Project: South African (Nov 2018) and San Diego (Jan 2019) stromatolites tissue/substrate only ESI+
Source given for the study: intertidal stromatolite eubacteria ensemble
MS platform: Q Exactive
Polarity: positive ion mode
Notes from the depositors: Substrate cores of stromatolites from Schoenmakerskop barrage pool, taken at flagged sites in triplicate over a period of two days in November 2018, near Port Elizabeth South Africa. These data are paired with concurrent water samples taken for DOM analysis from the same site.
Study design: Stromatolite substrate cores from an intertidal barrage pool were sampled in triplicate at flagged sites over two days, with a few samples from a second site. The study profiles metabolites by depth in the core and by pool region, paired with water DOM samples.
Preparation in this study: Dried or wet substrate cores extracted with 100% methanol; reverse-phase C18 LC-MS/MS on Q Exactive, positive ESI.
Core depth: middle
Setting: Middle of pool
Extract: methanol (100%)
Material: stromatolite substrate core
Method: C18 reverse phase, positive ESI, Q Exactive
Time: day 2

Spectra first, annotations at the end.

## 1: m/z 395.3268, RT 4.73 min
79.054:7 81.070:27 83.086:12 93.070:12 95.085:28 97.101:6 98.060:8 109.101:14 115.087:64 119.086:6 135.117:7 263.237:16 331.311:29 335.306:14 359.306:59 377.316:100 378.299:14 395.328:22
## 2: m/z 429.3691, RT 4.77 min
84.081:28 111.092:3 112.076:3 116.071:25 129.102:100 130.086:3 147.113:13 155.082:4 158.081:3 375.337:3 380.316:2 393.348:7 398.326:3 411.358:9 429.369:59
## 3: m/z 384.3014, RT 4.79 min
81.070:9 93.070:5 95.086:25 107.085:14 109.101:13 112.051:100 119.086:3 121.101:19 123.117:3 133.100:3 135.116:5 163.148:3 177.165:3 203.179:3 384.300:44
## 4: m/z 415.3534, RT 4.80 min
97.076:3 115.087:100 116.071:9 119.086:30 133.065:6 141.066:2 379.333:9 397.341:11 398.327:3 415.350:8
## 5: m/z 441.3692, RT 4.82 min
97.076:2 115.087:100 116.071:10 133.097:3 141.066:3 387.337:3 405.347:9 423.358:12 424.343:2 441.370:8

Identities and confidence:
1 (395.3268): Ion formula C23H43N2O3+; adduct and structure open. Likely class: Carboxylic acids and derivatives. Confidence 0.98.
2 (429.3691): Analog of 3-hydroxytetradecanoyl lysine (CCCCCCCCCCCC(O)CC(=O)NC(CCCCN)C(=O)O); mass difference +56.0626, +C4H8. (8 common, 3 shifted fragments) Formula C24H48N2O4, [M+H]+. The formula is firmer than the structure.
3 (384.3014): Ion C24H38N3O+, likely [M+H]+ of C24H37N3O; structure open. Confidence 0.71.
4 (415.3534): Ion C23H47N2O4+, likely [M+H]+ of C23H46N2O4; structure open. Likely class: Carboxylic acids and derivatives.
Candidates for C23H46N2O4 [M+H]+, with the chance of each: 3-hydroxyoctadecanoyl ornithine, CCCCCCCCCCCCCCCC(O)CC(=O)NC(CCCN)C(=O)O: 0.19; not listed: 0.81
5 (441.3692): Ion C25H49N2O4+, likely [M+H]+ of C25H48N2O4; structure open. Likely class: Carboxylic acids and derivatives.
